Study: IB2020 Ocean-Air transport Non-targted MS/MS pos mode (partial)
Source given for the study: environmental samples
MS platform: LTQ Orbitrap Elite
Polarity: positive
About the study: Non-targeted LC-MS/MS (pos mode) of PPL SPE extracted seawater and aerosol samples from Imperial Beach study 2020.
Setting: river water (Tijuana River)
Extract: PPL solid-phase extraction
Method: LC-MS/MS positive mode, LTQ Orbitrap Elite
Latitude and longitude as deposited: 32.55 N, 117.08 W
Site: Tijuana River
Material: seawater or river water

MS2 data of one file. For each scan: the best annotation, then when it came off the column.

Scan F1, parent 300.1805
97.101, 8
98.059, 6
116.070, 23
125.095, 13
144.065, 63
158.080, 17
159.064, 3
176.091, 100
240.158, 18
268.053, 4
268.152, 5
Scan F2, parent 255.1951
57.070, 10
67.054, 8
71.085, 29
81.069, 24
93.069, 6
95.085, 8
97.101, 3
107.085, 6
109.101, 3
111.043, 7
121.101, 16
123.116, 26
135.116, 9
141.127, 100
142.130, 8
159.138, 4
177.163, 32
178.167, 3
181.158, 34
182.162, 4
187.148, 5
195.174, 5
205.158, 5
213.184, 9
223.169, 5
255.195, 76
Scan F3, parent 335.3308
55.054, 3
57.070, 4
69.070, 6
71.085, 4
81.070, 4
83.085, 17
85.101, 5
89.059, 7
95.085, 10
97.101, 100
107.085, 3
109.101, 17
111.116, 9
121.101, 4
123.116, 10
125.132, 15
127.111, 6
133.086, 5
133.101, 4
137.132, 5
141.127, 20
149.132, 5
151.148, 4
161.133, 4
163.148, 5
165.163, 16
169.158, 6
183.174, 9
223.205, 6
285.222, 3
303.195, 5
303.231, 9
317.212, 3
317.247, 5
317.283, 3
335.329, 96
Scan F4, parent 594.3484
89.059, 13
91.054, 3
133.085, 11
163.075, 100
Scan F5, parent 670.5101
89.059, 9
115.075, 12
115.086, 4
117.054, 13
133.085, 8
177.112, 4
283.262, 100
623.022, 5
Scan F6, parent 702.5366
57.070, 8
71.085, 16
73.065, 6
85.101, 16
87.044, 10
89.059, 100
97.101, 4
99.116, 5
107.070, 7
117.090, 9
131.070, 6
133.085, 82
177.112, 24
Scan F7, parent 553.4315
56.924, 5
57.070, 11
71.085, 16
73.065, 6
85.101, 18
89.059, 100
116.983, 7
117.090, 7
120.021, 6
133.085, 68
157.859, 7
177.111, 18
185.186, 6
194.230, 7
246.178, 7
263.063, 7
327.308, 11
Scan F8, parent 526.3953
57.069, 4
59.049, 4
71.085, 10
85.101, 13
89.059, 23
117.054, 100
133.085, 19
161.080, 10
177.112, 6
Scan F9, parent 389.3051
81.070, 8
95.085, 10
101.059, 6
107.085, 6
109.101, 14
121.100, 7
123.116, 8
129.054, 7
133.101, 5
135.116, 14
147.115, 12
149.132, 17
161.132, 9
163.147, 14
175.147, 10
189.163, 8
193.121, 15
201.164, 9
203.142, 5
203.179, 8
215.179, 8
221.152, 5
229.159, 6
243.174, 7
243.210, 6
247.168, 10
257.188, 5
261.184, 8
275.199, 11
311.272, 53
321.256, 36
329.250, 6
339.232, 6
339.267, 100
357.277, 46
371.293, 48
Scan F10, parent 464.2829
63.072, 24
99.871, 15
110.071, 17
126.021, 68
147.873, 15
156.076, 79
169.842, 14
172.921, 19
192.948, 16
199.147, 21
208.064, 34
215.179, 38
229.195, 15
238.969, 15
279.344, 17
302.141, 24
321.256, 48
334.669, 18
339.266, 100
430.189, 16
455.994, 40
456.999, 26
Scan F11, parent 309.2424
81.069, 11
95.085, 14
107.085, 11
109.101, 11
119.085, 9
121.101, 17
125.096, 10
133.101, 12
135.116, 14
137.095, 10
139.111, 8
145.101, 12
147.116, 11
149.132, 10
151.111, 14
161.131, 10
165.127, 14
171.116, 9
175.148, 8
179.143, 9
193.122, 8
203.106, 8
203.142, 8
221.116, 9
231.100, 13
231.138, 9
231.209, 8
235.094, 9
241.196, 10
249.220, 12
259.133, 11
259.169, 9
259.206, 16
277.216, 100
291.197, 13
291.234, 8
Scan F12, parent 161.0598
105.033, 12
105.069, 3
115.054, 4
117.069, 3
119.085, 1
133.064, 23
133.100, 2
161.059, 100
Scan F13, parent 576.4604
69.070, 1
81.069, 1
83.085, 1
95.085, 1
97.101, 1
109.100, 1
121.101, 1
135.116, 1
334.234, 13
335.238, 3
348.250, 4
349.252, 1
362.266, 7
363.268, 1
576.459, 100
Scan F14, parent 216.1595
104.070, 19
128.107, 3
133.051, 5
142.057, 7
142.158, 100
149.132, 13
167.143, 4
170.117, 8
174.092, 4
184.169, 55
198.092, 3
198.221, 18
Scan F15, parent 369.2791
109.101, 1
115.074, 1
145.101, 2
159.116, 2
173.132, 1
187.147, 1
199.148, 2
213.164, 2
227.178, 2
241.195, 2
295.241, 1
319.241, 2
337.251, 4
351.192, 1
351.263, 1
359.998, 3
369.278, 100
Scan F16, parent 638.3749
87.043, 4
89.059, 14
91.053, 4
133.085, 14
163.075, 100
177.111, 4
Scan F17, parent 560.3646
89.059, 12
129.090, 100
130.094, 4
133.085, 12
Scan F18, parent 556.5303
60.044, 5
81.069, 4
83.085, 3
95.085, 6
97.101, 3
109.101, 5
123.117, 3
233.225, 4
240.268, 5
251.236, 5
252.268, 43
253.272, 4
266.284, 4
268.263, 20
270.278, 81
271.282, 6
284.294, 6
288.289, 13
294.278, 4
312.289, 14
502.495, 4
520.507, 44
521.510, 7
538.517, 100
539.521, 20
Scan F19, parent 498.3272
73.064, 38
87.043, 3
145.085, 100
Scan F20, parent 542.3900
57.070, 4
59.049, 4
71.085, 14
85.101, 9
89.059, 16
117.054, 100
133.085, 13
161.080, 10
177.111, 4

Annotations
F1 (300.1805): Composition C15H26NO5+; not identified further. Likely class: Carboxylic acids and derivatives. Eluted at 7.30 min.
Peak assignments: m/z 97.101 C7H13+ | m/z 98.059 C5H8NO+ | m/z 116.070 C5H10NO2+ | m/z 125.095 C8H13O+ | m/z 144.065 C6H10NO3+ | m/z 158.080 C7H12NO3+ | m/z 176.091 C7H14NO4+ | m/z 240.158 C13H22NO3+ (C2H4O2 lost) | m/z 268.152 C14H22NO4+ (CH4O lost)
F2 (255.1951): Composition C15H27O3+; not identified further. Eluted at 8.92 min.
Peak assignments: m/z 57.070 C4H9+ | m/z 67.054 C5H7+ | m/z 71.085 C5H11+ | m/z 81.069 C6H9+ | m/z 93.069 C7H9+ | m/z 95.085 C7H11+ | m/z 107.085 C8H11+ | m/z 111.043 C6H7O2+ | m/z 121.101 C9H13+ | m/z 123.116 C9H15+ | m/z 135.116 C10H15+ | m/z 141.127 C9H17O+ | m/z 177.163 C13H21+ (C2H6O3 lost) | m/z 181.158 C12H21O+ (C3H6O2 lost) | m/z 187.148 C14H19+ (CH8O3 lost) | m/z 195.174 C13H23O+ (C2H4O2 lost) | m/z 205.158 C14H21O+ (CH6O2 lost) | m/z 213.184 C13H25O2+ (C2H2O lost) | m/z 223.169 C14H23O2+ (CH4O lost) | m/z 255.195 C15H27O3+ precursor
F3 (335.3308): Composition C23H43O+; not identified further. Eluted at 11.74 min.
Peak assignments: m/z 69.070 C5H9+ | m/z 81.070 C6H9+ | m/z 83.085 C6H11+ | m/z 85.101 C6H13+ | m/z 95.085 C7H11+ | m/z 97.101 C7H13+ | m/z 109.101 C8H13+ | m/z 111.116 C8H15+ | m/z 121.101 C9H13+ | m/z 123.116 C9H15+ | m/z 125.132 C9H17+ | m/z 127.111 C8H15O+ | m/z 137.132 C10H17+ | m/z 141.127 C9H17O+ | m/z 149.132 C11H17+ | m/z 163.148 C12H19+ | m/z 165.163 C12H21+ | m/z 169.158 C11H21O+ | m/z 183.174 C12H23O+ | m/z 223.205 C15H27O+ | m/z 335.329 C23H43O+ precursor
F4 (594.3484): Ion C28H52NO12+, likely [M+NH4]+ of C28H48O12; structure open. Likely class: Benzene and substituted derivatives. Eluted at 6.38 min.
Chance of each structure for C28H48O12 [M+NH4]+: O=C(Cc1ccccc1)OCCOCCOCCOCCOCCOCCOCCOCCOCCOCCO (in silico) 21% | O=C(CCOCCOCCOCCOCCOCCOCCOCCOCCOCCO)OCc1ccccc1 4% | other 75%
Peak assignments: m/z 89.059 C4H9O2+ | m/z 163.075 C10H11O2+
F5 (670.5101): Ion C34H72NO11+, likely [M+NH4]+ of C34H68O11; structure open. Likely class: Fatty Acyls. Eluted at 10.78 min.
Chance of each structure for C34H68O11 [M+NH4]+: CCCCCCCCCCCCCCCC(=O)OCCOCCOCCOCCOCCOCCOCCOCCOCCO 51% | other 49%
Peak assignments: m/z 89.059 C4H9O2+ | m/z 115.075 C6H11O2+ | m/z 117.054 C5H9O3+ | m/z 177.112 C8H17O4+ | m/z 283.262 C18H35O2+
F6 (702.5366): Ion C35H76NO12+, likely [M+NH4]+ of C35H72O12; structure open. Likely class: Organooxygen compounds. Eluted at 10.35 min.
Chance of each structure for C35H72O12 [M+NH4]+: CCCCCCCCCCCCCOCCOCCOCCOCCOCCOCCOCCOCCOCCOCCOCCO 30% | CC(C)CCCCCCCCCCOCCOCCOCCOCCOCCOCCOCCOCCOCCOCCOCCO 8% | other 62%
Peak assignments: m/z 57.070 C4H9+ | m/z 71.085 C5H11+ | m/z 73.065 C4H9O+ | m/z 85.101 C6H13+ | m/z 87.044 C4H7O2+ | m/z 89.059 C4H9O2+ | m/z 99.116 C7H15+ | m/z 107.070 C4H11O3+ | m/z 117.090 C6H13O2+ | m/z 131.070 C6H11O3+ | m/z 177.112 C8H17O4+
F7 (553.4315): Ion C29H61O9+, likely [M+H]+ of C29H60O9; structure open. Likely class: Organooxygen compounds. Eluted at 10.41 min.
Chance of each structure for C29H60O9 [M+H]+: CCCCCCCCCCCCCOCCOCCOCCOCCOCCOCCOCCOCCO 27% | CCCCCCC(C)CCCCCOCCOCCOCCOCCOCCOCCOCCOCCO (in silico) 3% | other 70%
Peak assignments: m/z 57.070 C4H9+ | m/z 71.085 C5H11+ | m/z 73.065 C4H9O+ | m/z 85.101 C6H13+ | m/z 89.059 C4H9O2+ | m/z 117.090 C6H13O2+ | m/z 177.111 C8H17O4+
F8 (526.3953): Ion C26H56NO9+, likely [M+NH4]+ of C26H52O9; structure open. Likely class: Carboxylic acids and derivatives. Eluted at 10.22 min.
Chance of each structure for C26H52O9 [M+NH4]+: CCCCCCCCCCCOCCOCCOCCOCCOCCOCCOCC(=O)OC (in silico) 22% | other 78%
Peak assignments: m/z 57.069 C4H9+ | m/z 59.049 C3H7O+ | m/z 71.085 C5H11+ | m/z 85.101 C6H13+ | m/z 89.059 C4H9O2+ | m/z 117.054 C5H9O3+ | m/z 161.080 C7H13O4+ | m/z 177.112 C8H17O4+
F9 (389.3051): Composition C25H41O3+; not identified further. Likely class: Steroids and steroid derivatives. Eluted at 9.84 min.
Peak assignments: m/z 81.070 C6H9+ | m/z 95.085 C7H11+ | m/z 101.059 C5H9O2+ | m/z 107.085 C8H11+ | m/z 109.101 C8H13+ | m/z 121.100 C9H13+ | m/z 123.116 C9H15+ | m/z 129.054 C6H9O3+ | m/z 135.116 C10H15+ | m/z 147.115 C11H15+ | m/z 149.132 C11H17+ | m/z 161.132 C12H17+ | m/z 163.147 C12H19+ | m/z 175.147 C13H19+ | m/z 189.163 C14H21+ | m/z 193.121 C12H17O2+ | m/z 201.164 C15H21+ | m/z 203.142 C14H19O+ | m/z 203.179 C15H23+ | m/z 215.179 C16H23+ | m/z 221.152 C14H21O2+ | m/z 243.174 C17H23O+ | m/z 243.210 C18H27+ | m/z 247.168 C16H23O2+ | m/z 257.188 C18H25O+ | m/z 261.184 C17H25O2+ | m/z 275.199 C18H27O2+ | m/z 311.272 C23H35+ (C2H6O3 lost) | m/z 321.256 C24H33+ (CH8O3 lost) | m/z 339.267 C24H35O+ (CH6O2 lost) | m/z 357.277 C24H37O2+ (CH4O lost) | m/z 371.293 C25H39O2+ (H2O lost)
F10 (464.2829): Composition C26H42NO4S+; not identified further. Likely class: Steroids and steroid derivatives. Eluted at 6.85 min.
Chance of each structure for C26H43NO5S [M+H-H2O]+: CC(CCC(=O)NCCS(=O)(=O)O)C1CCC2C3CC=C4CC(O)CCC4(C)C3CCC12C 12% | CC(CCC(=O)NCCS(=O)(=O)O)C1CCC2=C3CCC4CC(O)CCC4(C)C3CCC21C 10% | other 78%
Peak assignments: m/z 126.021 C2H8NO3S+ | m/z 199.147 C15H19+ | m/z 208.064 C7H14NO4S+ | m/z 215.179 C16H23+ | m/z 229.195 C17H25+ | m/z 302.141 C14H24NO4S+ | m/z 321.256 C24H33+ | m/z 339.266 C24H35O+
F11 (309.2424): Composition C19H33O3+; not identified further. Likely class: Fatty Acyls. Eluted at 15.73 min.
Peak assignments: m/z 81.069 C6H9+ | m/z 95.085 C7H11+ | m/z 107.085 C8H11+ | m/z 109.101 C8H13+ | m/z 119.085 C9H11+ | m/z 121.101 C9H13+ | m/z 125.096 C8H13O+ | m/z 135.116 C10H15+ | m/z 137.095 C9H13O+ | m/z 139.111 C9H15O+ | m/z 145.101 C11H13+ | m/z 147.116 C11H15+ | m/z 149.132 C11H17+ | m/z 151.111 C10H15O+ | m/z 161.131 C12H17+ | m/z 165.127 C11H17O+ | m/z 175.148 C13H19+ | m/z 179.143 C12H19O+ | m/z 193.122 C12H17O2+ | m/z 231.209 C17H27+ (C2H6O3 lost) | m/z 249.220 C17H29O+ (C2H4O2 lost) | m/z 277.216 C18H29O2+ (CH4O lost)
F12 (161.0598): Composition C10H9O2+; not identified further. Eluted at 6.36 min.
Peak assignments: m/z 105.033 C7H5O+ (C3H4O lost) | m/z 105.069 C8H9+ (C2O2 lost) | m/z 115.054 C9H7+ (CH2O2 lost) | m/z 117.069 C9H9+ (CO2 lost) | m/z 133.064 C9H9O+ (CO lost) | m/z 161.059 C10H9O2+ precursor
F13 (576.4604): Ion C33H63NNaO5+, likely [M+Na]+ of C33H63NO5; structure open. Likely class: Carboxylic acids and derivatives. Eluted at 13.17 min.
Chance of each structure for C33H63NO5 [M+Na]+: NAGly 15:0/16:0, CCCCCCCCCCCCCCC(=O)OC(CCCCCCCC)CCCCCCC(=O)NCC(=O)O 19% | Topostin B-553, CCCCCCCCCCCCCC(CC(=O)NCC(=O)O)OC(=O)CCCCCCCCCCCC(C)C 6% | CC(C)CCCCCCCCCCCC(=O)OC(CCCCCCCCCCC(C)C)CC(=O)NCC(=O)O 3% | other 72%
Peak assignments: m/z 81.069 C6H9+ | m/z 83.085 C6H11+ | m/z 95.085 C7H11+ | m/z 97.101 C7H13+ | m/z 109.100 C8H13+ | m/z 135.116 C10H15+ | m/z 334.234 C18H33NNaO3+ | m/z 348.250 C19H35NNaO3+ | m/z 362.266 C20H37NNaO3+ | m/z 576.459 C33H63NNaO5+ precursor
F14 (216.1595): Ion C11H22NO3+, likely [M+H]+ of C11H21NO3; structure open. Likely class: Carboxylic acids and derivatives. Eluted at 6.13 min.
Peak assignments: m/z 104.070 C4H10NO2+ | m/z 142.158 C9H20N+ (C2H2O3 lost) | m/z 170.117 C9H16NO2+ (C2H6O lost)
F15 (369.2791): Ion C25H37O2+, likely [M+H-2H2O]+ of C25H40O4; structure open. Likely class: Steroids and steroid derivatives. Eluted at 7.65 min.
Peak assignments: m/z 109.101 C8H13+ | m/z 115.074 C6H11O2+ | m/z 145.101 C11H13+ | m/z 159.116 C12H15+ | m/z 173.132 C13H17+ | m/z 187.147 C14H19+ | m/z 227.178 C17H23+ | m/z 241.195 C18H25+ | m/z 295.241 C22H31+ (C3H6O2 lost) | m/z 319.241 C24H31+ (CH6O2 lost) | m/z 337.251 C24H33O+ (CH4O lost) | m/z 369.278 C25H37O2+ precursor
F16 (638.3749): Ion C30H56NO13+, likely [M+NH4]+ of C30H52O13; structure open. Likely class: Benzene and substituted derivatives. Eluted at 6.49 min.
Chance of each structure for C30H52O13 [M+NH4]+: O=C(Cc1ccccc1)OCCOCCOCCOCCOCCOCCOCCOCCOCCOCCOCCO (in silico) 18% | other 82%
Peak assignments: m/z 89.059 C4H9O2+ | m/z 91.053 C7H7+ | m/z 163.075 C10H11O2+
F17 (560.3646): Ion C25H54NO12+, likely [M+NH4]+ of C25H50O12; structure open. Eluted at 6.24 min.
Chance of each structure for C25H50O12 [M+NH4]+: CCC(C)C(=O)OCCOCCOCCOCCOCCOCCOCCOCCOCCOCCO 19% | CCCCC(=O)OCCOCCOCCOCCOCCOCCOCCOCCOCCOCCO (in silico) 7% | CC(C)CC(=O)OCCOCCOCCOCCOCCOCCOCCOCCOCCOCCO (in silico) 5% | other 69%
Peak assignments: m/z 89.059 C4H9O2+ | m/z 129.090 C7H13O2+
F18 (556.5303): Ion C34H70NO4+, likely [M+H]+ of C34H69NO4; structure open. Likely class: Sphingolipids. Eluted at 13.03 min.
Peak assignments: m/z 60.044 C2H6NO+ | m/z 95.085 C7H11+ | m/z 109.101 C8H13+ | m/z 240.268 C16H34N+ | m/z 251.236 C17H31O+ | m/z 252.268 C17H34N+ | m/z 268.263 C17H34NO+ | m/z 270.278 C17H36NO+ | m/z 284.294 C18H38NO+ | m/z 288.289 C17H38NO2+ | m/z 294.278 C19H36NO+ | m/z 312.289 C19H38NO2+ | m/z 520.507 C34H66NO2+ (2 H2O lost) | m/z 538.517 C34H68NO3+ (H2O lost)
F19 (498.3272): Ion C23H48NO10+, likely [M+NH4]+ of C23H44O10; structure open. Likely class: Carboxylic acids and derivatives. Eluted at 8.81 min.
Peak assignments: m/z 73.064 C4H9O+ | m/z 145.085 C7H13O3+
F20 (542.3900): Ion C26H56NO10+, likely [M+NH4]+ of C26H52O10; structure open. Likely class: Carboxylic acids and derivatives. Eluted at 9.59 min.
Chance of each structure for C26H52O10 [M+NH4]+: CCCCCCCCCOCCOCCOCCOCCOCCOCCOCCOCC(=O)OC (in silico) 22% | other 78%
Peak assignments: m/z 57.070 C4H9+ | m/z 59.049 C3H7O+ | m/z 71.085 C5H11+ | m/z 85.101 C6H13+ | m/z 89.059 C4H9O2+ | m/z 117.054 C5H9O3+ | m/z 161.080 C7H13O4+ | m/z 177.111 C8H17O4+
